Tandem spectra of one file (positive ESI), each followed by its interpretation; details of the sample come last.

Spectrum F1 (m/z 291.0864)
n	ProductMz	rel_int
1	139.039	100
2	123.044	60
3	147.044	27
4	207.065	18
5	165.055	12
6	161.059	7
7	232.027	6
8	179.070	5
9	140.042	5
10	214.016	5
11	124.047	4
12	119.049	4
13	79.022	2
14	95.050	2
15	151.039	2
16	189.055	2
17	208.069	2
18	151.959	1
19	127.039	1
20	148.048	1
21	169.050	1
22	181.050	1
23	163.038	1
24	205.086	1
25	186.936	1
[M+H]+ of epicatechin (C15H14O6); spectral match. Oc1cc(O)c2c(c1)OC(c1ccc(O)c(O)c1)C(O)C2 The spectrum does not separate it from 3`,4,4`,5,7-Pentahydroxyflavan (Oc1cc(O)c2c(c1)OC(c1ccc(O)c(O)c1)CC2O). It comes off at 68 s.
Peaks:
m/z 95.050 C6H7O+
m/z 119.049 C8H7O+
m/z 123.044 C7H7O2+
m/z 127.039 C6H7O3+
m/z 139.039 C7H7O3+
m/z 147.044 C9H7O2+
m/z 151.039 C8H7O3+
m/z 161.059 C10H9O2+
m/z 163.038 C9H7O3+
m/z 165.055 C9H9O3+
m/z 169.050 C8H9O4+
m/z 179.070 C10H11O3+
m/z 181.050 C9H9O4+
m/z 189.055 C11H9O3+
m/z 207.065 C11H11O4+ (loss of C4H4O2)

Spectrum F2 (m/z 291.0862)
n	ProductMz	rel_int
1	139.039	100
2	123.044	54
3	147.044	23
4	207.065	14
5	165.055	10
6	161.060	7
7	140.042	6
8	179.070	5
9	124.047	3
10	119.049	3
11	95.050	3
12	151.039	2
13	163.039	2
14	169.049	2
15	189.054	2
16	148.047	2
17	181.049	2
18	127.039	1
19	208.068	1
epicatechin, C15H14O6, [M+H]+, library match (level 2). SMILES Oc1cc(O)c2c(c1)OC(c1ccc(O)c(O)c1)C(O)C2 Could also be 3`,4,4`,5,7-Pentahydroxyflavan (Oc1cc(O)c2c(c1)OC(c1ccc(O)c(O)c1)CC2O). It comes off at 72 s.
Peaks:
m/z 95.050 C6H7O+
m/z 119.049 C8H7O+
m/z 123.044 C7H7O2+
m/z 127.039 C6H7O3+
m/z 139.039 C7H7O3+
m/z 147.044 C9H7O2+
m/z 151.039 C8H7O3+
m/z 161.060 C10H9O2+
m/z 163.039 C9H7O3+
m/z 165.055 C9H9O3+
m/z 169.049 C8H9O4+
m/z 179.070 C10H11O3+
m/z 181.049 C9H9O4+
m/z 189.054 C11H9O3+
m/z 207.065 C11H11O4+ (loss of C4H4O2)

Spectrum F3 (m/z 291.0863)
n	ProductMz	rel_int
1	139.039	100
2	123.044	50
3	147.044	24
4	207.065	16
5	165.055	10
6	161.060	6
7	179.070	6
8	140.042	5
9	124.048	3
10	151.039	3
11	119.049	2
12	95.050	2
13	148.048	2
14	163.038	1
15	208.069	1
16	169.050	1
Neutral formula C15H14O6 ([M+H]+); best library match epicatechin, SMILES Oc1cc(O)c2c(c1)OC(c1ccc(O)c(O)c1)C(O)C2. Ambiguous: 3`,4,4`,5,7-Pentahydroxyflavan (Oc1cc(O)c2c(c1)OC(c1ccc(O)c(O)c1)CC2O) fits too. It comes off at 81 s.
Peaks:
m/z 95.050 C6H7O+
m/z 119.049 C8H7O+
m/z 123.044 C7H7O2+
m/z 139.039 C7H7O3+
m/z 147.044 C9H7O2+
m/z 151.039 C8H7O3+
m/z 161.060 C10H9O2+
m/z 163.038 C9H7O3+
m/z 165.055 C9H9O3+
m/z 169.050 C8H9O4+
m/z 179.070 C10H11O3+
m/z 207.065 C11H11O4+ (loss of C4H4O2)

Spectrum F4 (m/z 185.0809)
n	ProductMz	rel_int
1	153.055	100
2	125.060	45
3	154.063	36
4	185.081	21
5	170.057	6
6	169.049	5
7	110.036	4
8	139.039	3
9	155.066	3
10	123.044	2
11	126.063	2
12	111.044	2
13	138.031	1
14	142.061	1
C9H12O4, seen as [M+H]+. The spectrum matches 3,4,5-Trimethoxyphenol, COc1cc(O)cc(OC)c1OC (MSI level 2). It comes off at 90 s.
Peaks:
m/z 111.044 C6H7O2+ (loss of C3H6O2)
m/z 123.044 C7H7O2+ (loss of C2H6O2)
m/z 125.060 C7H9O2+ (loss of C2H4O2)
m/z 139.039 C7H7O3+ (loss of C2H6O)
m/z 153.055 C8H9O3+ (loss of CH4O)
m/z 154.063 C8H10O3+•
m/z 185.081 precursor

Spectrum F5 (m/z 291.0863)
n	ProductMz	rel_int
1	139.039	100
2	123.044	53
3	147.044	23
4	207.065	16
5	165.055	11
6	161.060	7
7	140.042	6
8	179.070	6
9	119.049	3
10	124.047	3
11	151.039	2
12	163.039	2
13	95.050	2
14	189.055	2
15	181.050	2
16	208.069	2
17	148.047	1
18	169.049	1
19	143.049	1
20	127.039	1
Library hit: epicatechin; C15H14O6; [M+H]+; Oc1cc(O)c2c(c1)OC(c1ccc(O)c(O)c1)C(O)C2. Alternative with the same formula: 3`,4,4`,5,7-Pentahydroxyflavan (Oc1cc(O)c2c(c1)OC(c1ccc(O)c(O)c1)CC2O). It comes off at 92 s.
Peaks:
m/z 95.050 C6H7O+
m/z 119.049 C8H7O+
m/z 123.044 C7H7O2+
m/z 127.039 C6H7O3+
m/z 139.039 C7H7O3+
m/z 143.049 C10H7O+
m/z 147.044 C9H7O2+
m/z 151.039 C8H7O3+
m/z 161.060 C10H9O2+
m/z 163.039 C9H7O3+
m/z 165.055 C9H9O3+
m/z 169.049 C8H9O4+
m/z 179.070 C10H11O3+
m/z 181.050 C9H9O4+
m/z 189.055 C11H9O3+
m/z 207.065 C11H11O4+ (loss of C4H4O2)

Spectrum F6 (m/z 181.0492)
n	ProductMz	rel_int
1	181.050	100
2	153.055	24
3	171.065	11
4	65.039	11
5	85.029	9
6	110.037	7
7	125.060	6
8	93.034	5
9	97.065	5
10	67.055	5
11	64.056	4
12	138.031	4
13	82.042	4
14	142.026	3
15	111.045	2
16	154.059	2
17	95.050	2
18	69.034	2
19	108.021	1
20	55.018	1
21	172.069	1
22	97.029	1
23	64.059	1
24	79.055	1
[M+H-H2O]+ of Syringic acid (C9H10O5); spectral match. COc1cc(C(=O)O)cc(OC)c1O. It comes off at 150 s.
Peaks:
m/z 55.018 C3H3O+
m/z 65.039 C5H5+
m/z 67.055 C5H7+
m/z 69.034 C4H5O+
m/z 79.055 C6H7+
m/z 85.029 C4H5O2+ (loss of C5H4O2)
m/z 93.034 C6H5O+ (loss of C3H4O3)
m/z 95.050 C6H7O+ (loss of C3H2O3)
m/z 97.029 C5H5O2+ (loss of C4H4O2)
m/z 97.065 C6H9O+ (loss of C3O3)
m/z 110.037 C6H6O2+•
m/z 111.045 C6H7O2+ (loss of C3H2O2)
m/z 125.060 C7H9O2+ (loss of C2O2)
m/z 138.031 C7H6O3+•
m/z 142.026 C6H6O4+•
m/z 153.055 C8H9O3+ (loss of CO)
m/z 181.050 precursor

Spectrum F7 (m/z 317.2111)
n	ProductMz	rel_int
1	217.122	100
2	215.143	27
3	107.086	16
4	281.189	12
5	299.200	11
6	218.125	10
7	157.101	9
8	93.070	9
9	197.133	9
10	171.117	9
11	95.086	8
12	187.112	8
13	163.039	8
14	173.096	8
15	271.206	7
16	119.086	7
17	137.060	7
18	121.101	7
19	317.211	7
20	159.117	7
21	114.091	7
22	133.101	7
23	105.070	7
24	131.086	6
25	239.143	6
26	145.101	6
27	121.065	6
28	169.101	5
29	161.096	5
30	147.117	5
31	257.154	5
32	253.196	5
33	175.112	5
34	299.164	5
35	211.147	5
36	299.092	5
No confident match or formula. It comes off at 187 s.

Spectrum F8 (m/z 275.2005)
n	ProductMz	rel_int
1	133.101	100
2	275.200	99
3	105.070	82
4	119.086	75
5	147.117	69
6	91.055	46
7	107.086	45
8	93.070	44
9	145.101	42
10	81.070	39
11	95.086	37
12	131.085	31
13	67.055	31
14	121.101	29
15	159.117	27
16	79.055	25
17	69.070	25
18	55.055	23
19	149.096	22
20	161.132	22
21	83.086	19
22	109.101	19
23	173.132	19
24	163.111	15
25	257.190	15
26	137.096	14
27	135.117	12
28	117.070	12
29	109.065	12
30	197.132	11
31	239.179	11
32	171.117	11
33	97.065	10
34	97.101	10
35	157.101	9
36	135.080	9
No confident match or formula. It comes off at 200 s.

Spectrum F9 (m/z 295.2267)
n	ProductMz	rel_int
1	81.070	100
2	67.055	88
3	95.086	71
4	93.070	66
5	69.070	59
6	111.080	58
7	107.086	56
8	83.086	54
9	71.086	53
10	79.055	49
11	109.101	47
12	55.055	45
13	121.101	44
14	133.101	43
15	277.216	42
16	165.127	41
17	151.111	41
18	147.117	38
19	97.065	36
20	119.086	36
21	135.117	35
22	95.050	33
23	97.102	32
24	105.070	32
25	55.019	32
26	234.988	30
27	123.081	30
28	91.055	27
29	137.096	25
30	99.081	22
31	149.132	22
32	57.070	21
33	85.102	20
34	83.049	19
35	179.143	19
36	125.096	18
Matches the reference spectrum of FA 18:3;O: C18H30O3, ion [M+H]+. It comes off at 216 s.
Peaks:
m/z 55.055 C4H7+
m/z 57.070 C4H9+
m/z 67.055 C5H7+
m/z 69.070 C5H9+
m/z 71.086 C5H11+
m/z 79.055 C6H7+
m/z 81.070 C6H9+
m/z 83.049 C5H7O+
m/z 83.086 C6H11+
m/z 85.102 C6H13+
m/z 91.055 C7H7+
m/z 93.070 C7H9+
m/z 95.050 C6H7O+
m/z 95.086 C7H11+
m/z 97.065 C6H9O+
m/z 97.102 C7H13+
m/z 99.081 C6H11O+
m/z 105.070 C8H9+
m/z 107.086 C8H11+
m/z 109.101 C8H13+
m/z 119.086 C9H11+
m/z 121.101 C9H13+
m/z 123.081 C8H11O+
m/z 125.096 C8H13O+
m/z 133.101 C10H13+
m/z 135.117 C10H15+
m/z 137.096 C9H13O+
m/z 147.117 C11H15+
m/z 149.132 C11H17+
m/z 151.111 C10H15O+
m/z 165.127 C11H17O+
m/z 179.143 C12H19O+
m/z 277.216 C18H29O2+ (loss of H2O)

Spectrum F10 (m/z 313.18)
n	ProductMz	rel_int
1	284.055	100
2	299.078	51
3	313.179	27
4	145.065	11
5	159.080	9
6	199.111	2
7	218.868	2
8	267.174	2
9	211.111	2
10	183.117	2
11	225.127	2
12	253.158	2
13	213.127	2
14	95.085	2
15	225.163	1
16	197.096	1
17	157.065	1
Not annotated. It comes off at 228 s.

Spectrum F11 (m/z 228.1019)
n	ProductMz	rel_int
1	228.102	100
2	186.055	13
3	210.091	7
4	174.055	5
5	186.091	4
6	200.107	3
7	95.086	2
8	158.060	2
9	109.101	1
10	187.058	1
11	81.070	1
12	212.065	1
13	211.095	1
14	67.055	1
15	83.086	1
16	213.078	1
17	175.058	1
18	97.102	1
[M+H]+ of Flindersine (C14H13NO2); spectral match. CC1(C)C=Cc2c(O)nc3ccccc3c2O1. It comes off at 232 s.
Peaks:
m/z 158.060 C10H8NO+ (loss of C4H6O)
m/z 174.055 C10H8NO2+ (loss of C4H6)
m/z 186.055 C11H8NO2+ (loss of C3H6)
m/z 186.091 C12H12NO+ (loss of C2H2O)
m/z 200.107 C13H14NO+ (loss of CO)
m/z 210.091 C14H12NO+ (loss of H2O)
m/z 228.102 precursor

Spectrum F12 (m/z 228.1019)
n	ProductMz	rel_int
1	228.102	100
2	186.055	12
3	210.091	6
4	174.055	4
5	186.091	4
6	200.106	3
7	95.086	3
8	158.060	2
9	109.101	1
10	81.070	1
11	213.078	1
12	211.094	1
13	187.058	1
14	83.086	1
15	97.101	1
[M+H]+ of Flindersine (C14H13NO2); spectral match. CC1(C)C=Cc2c(O)nc3ccccc3c2O1. It comes off at 235 s.
Peaks:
m/z 158.060 C10H8NO+ (loss of C4H6O)
m/z 174.055 C10H8NO2+ (loss of C4H6)
m/z 186.055 C11H8NO2+ (loss of C3H6)
m/z 186.091 C12H12NO+ (loss of C2H2O)
m/z 200.106 C13H14NO+ (loss of CO)
m/z 210.091 C14H12NO+ (loss of H2O)
m/z 228.102 precursor

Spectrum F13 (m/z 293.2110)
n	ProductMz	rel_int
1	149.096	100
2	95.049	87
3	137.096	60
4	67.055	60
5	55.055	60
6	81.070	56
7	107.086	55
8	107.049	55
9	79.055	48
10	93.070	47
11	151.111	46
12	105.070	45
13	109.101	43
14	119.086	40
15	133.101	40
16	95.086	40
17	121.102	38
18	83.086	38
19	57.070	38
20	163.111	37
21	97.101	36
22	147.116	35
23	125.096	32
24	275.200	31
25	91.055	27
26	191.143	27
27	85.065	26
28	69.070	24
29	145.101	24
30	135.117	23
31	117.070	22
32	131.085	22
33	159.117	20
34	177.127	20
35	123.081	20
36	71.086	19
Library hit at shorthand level: FA 18:3;O2 | C18H30O4 | [M+H-H2O]+. It comes off at 264 s.
Peaks:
m/z 55.055 C4H7+
m/z 67.055 C5H7+
m/z 69.070 C5H9+
m/z 71.086 C5H11+
m/z 79.055 C6H7+
m/z 81.070 C6H9+
m/z 83.086 C6H11+
m/z 91.055 C7H7+
m/z 93.070 C7H9+
m/z 95.049 C6H7O+
m/z 95.086 C7H11+
m/z 97.101 C7H13+
m/z 105.070 C8H9+
m/z 107.049 C7H7O+
m/z 107.086 C8H11+
m/z 109.101 C8H13+
m/z 117.070 C9H9+
m/z 119.086 C9H11+
m/z 121.102 C9H13+
m/z 123.081 C8H11O+
m/z 125.096 C8H13O+
m/z 131.085 C10H11+
m/z 133.101 C10H13+
m/z 135.117 C10H15+
m/z 137.096 C9H13O+
m/z 145.101 C11H13+
m/z 147.116 C11H15+
m/z 149.096 C10H13O+
m/z 159.117 C12H15+
m/z 163.111 C11H15O+
m/z 177.127 C12H17O+

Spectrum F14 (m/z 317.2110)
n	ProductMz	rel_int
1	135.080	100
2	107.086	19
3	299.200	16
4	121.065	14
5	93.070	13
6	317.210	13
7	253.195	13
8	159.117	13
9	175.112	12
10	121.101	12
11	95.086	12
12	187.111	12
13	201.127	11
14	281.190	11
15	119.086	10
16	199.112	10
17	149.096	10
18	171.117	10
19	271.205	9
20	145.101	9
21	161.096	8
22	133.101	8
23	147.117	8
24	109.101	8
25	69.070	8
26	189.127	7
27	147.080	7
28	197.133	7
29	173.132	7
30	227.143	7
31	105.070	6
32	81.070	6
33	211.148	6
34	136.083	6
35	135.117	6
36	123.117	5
[M+H]+ of C20H28O3. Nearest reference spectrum 7-ethenyl-1,4a,7-trimethyl-6-oxo-2,3,4,8,8a,9,10,10a-octahydrophenanthrene-1-carboxylic acid, C=CC1(C)CC2CCC3C(C)(C(=O)O)CCCC3(C)C2=CC1=O; the fit is partial, so an isomer is as likely. The isomer 3,8,12,16-tetramethyl-7,18-dioxatricyclo[13.3.0.06,8]octadeca-2,11,15-trien-17-one (CC1=CCCC2(C)OC2CCC(C)=CC2OC(=O)C(C)=C2CC1) fits about as well. It comes off at 270 s.
Peaks:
m/z 69.070 C5H9+
m/z 81.070 C6H9+
m/z 93.070 C7H9+
m/z 95.086 C7H11+
m/z 105.070 C8H9+
m/z 107.086 C8H11+
m/z 109.101 C8H13+
m/z 119.086 C9H11+
m/z 121.065 C8H9O+
m/z 121.101 C9H13+
m/z 123.117 C9H15+
m/z 133.101 C10H13+
m/z 135.080 C9H11O+
m/z 135.117 C10H15+
m/z 145.101 C11H13+
m/z 147.080 C10H11O+
m/z 147.117 C11H15+
m/z 149.096 C10H13O+
m/z 159.117 C12H15+
m/z 161.096 C11H13O+
m/z 171.117 C13H15+
m/z 175.112 C12H15O+
m/z 189.127 C13H17O+
m/z 197.133 C15H17+
m/z 253.195 C19H25+ (loss of CH2O2 + H2O)
m/z 317.210 precursor

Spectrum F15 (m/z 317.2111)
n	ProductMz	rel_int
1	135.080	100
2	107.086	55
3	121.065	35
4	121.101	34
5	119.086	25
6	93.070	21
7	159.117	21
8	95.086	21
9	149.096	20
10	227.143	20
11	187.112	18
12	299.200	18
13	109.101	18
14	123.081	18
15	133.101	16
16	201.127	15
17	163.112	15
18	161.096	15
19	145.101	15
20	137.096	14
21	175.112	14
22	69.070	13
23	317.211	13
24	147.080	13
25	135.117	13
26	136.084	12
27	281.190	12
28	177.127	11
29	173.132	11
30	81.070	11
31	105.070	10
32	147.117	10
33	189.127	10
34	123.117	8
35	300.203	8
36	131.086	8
Formula C20H28O3, ion [M+H]+. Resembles 7-ethenyl-1,4a,7-trimethyl-6-oxo-2,3,4,8,8a,9,10,10a-octahydrophenanthrene-1-carboxylic acid (C=CC1(C)CC2CCC3C(C)(C(=O)O)CCCC3(C)C2=CC1=O) but not peak for peak; possibly an isomer. It comes off at 282 s.
Peaks:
m/z 69.070 C5H9+
m/z 81.070 C6H9+
m/z 93.070 C7H9+
m/z 95.086 C7H11+
m/z 105.070 C8H9+
m/z 107.086 C8H11+
m/z 109.101 C8H13+
m/z 119.086 C9H11+
m/z 121.065 C8H9O+
m/z 121.101 C9H13+
m/z 123.081 C8H11O+
m/z 123.117 C9H15+
m/z 131.086 C10H11+
m/z 133.101 C10H13+
m/z 135.080 C9H11O+
m/z 135.117 C10H15+
m/z 137.096 C9H13O+
m/z 145.101 C11H13+
m/z 147.080 C10H11O+
m/z 147.117 C11H15+
m/z 149.096 C10H13O+
m/z 159.117 C12H15+
m/z 161.096 C11H13O+
m/z 163.112 C11H15O+
m/z 173.132 C13H17+
m/z 175.112 C12H15O+
m/z 189.127 C13H17O+
m/z 317.211 precursor

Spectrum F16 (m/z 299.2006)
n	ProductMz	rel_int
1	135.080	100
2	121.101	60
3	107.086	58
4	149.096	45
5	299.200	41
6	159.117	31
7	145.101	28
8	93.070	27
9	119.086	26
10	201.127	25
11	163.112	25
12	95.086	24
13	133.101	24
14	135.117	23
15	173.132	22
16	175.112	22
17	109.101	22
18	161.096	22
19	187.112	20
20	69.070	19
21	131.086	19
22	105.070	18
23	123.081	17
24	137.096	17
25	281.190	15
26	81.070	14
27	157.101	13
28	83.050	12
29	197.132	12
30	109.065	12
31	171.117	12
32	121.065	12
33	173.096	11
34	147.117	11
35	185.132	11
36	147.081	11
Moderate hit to norethindrone, C#CC1(O)CCC2C3CC=C4CC(=O)CCC4C3CCC21C; C20H26O2 as [M+H]+. The formula is firmer than the structure. The isomer C#CC1(O)CCC2C3CCC4=CC(=O)CCC4C3CCC21C fits about as well. Co-elutes with F15, which gives this ion as a fragment: possibly formed in the source. It comes off at 283 s.
Peaks:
m/z 81.070 C6H9+
m/z 83.050 C5H7O+
m/z 93.070 C7H9+
m/z 95.086 C7H11+
m/z 105.070 C8H9+
m/z 107.086 C8H11+
m/z 109.065 C7H9O+
m/z 109.101 C8H13+
m/z 119.086 C9H11+
m/z 121.065 C8H9O+
m/z 121.101 C9H13+
m/z 123.081 C8H11O+
m/z 131.086 C10H11+
m/z 133.101 C10H13+
m/z 135.080 C9H11O+
m/z 135.117 C10H15+
m/z 145.101 C11H13+
m/z 147.081 C10H11O+
m/z 147.117 C11H15+
m/z 149.096 C10H13O+
m/z 157.101 C12H13+
m/z 159.117 C12H15+
m/z 161.096 C11H13O+
m/z 163.112 C11H15O+
m/z 171.117 C13H15+
m/z 173.132 C13H17+
m/z 175.112 C12H15O+
m/z 185.132 C14H17+
m/z 299.200 precursor

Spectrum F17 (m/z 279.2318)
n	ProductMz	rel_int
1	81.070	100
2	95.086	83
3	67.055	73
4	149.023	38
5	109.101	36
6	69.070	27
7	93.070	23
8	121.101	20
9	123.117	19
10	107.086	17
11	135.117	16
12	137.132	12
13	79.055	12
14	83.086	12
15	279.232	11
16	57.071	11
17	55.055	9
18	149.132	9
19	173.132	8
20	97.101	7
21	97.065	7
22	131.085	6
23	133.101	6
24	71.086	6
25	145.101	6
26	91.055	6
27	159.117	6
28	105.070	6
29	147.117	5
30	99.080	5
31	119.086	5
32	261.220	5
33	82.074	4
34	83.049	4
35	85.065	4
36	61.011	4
[M+H-H2O]+ of FA 18:2;O, C18H32O3; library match, given at the level the spectrum supports. It comes off at 297 s.
Peaks:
m/z 55.055 C4H7+
m/z 57.071 C4H9+
m/z 67.055 C5H7+
m/z 69.070 C5H9+
m/z 71.086 C5H11+
m/z 79.055 C6H7+
m/z 81.070 C6H9+
m/z 83.049 C5H7O+
m/z 83.086 C6H11+
m/z 85.065 C5H9O+
m/z 91.055 C7H7+
m/z 93.070 C7H9+
m/z 95.086 C7H11+
m/z 97.065 C6H9O+
m/z 97.101 C7H13+
m/z 99.080 C6H11O+
m/z 105.070 C8H9+
m/z 107.086 C8H11+
m/z 109.101 C8H13+
m/z 119.086 C9H11+
m/z 121.101 C9H13+
m/z 123.117 C9H15+
m/z 131.085 C10H11+
m/z 133.101 C10H13+
m/z 135.117 C10H15+
m/z 137.132 C10H17+
m/z 145.101 C11H13+
m/z 147.117 C11H15+
m/z 149.132 C11H17+
m/z 279.232 precursor

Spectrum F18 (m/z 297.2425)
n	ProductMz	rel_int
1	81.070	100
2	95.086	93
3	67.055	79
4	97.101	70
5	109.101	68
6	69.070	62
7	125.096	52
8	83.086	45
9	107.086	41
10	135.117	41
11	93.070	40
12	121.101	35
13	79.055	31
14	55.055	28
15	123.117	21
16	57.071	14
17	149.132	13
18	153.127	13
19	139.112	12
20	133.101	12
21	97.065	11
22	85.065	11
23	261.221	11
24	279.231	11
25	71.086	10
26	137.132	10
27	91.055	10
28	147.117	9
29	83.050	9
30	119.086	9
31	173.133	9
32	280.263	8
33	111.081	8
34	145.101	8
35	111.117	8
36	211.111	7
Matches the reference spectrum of FA 18:2;O: C18H32O3, ion [M+H]+. It comes off at 297 s.
Peaks:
m/z 55.055 C4H7+
m/z 57.071 C4H9+
m/z 67.055 C5H7+
m/z 69.070 C5H9+
m/z 71.086 C5H11+
m/z 79.055 C6H7+
m/z 81.070 C6H9+
m/z 83.050 C5H7O+
m/z 83.086 C6H11+
m/z 85.065 C5H9O+
m/z 91.055 C7H7+
m/z 93.070 C7H9+
m/z 95.086 C7H11+
m/z 97.065 C6H9O+
m/z 97.101 C7H13+
m/z 107.086 C8H11+
m/z 109.101 C8H13+
m/z 111.081 C7H11O+
m/z 111.117 C8H15+
m/z 119.086 C9H11+
m/z 121.101 C9H13+
m/z 123.117 C9H15+
m/z 125.096 C8H13O+
m/z 133.101 C10H13+
m/z 135.117 C10H15+
m/z 137.132 C10H17+
m/z 139.112 C9H15O+
m/z 145.101 C11H13+
m/z 147.117 C11H15+
m/z 149.132 C11H17+
m/z 153.127 C10H17O+
m/z 261.221 C18H29O+ (loss of 2 H2O)
m/z 279.231 C18H31O2+ (loss of H2O)

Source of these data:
Sample origin: Euphorbiaceae
Mass spectrometer: Q-Exactive Plus
Preparation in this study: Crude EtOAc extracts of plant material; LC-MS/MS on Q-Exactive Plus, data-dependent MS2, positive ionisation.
Setting: New Caledonia
Material: plant crude extract
Extract: ethyl acetate
Method: Q-Exactive Plus, ddMS2, positive mode
Title: New Caledonian Euphorbiaceae part2
Repository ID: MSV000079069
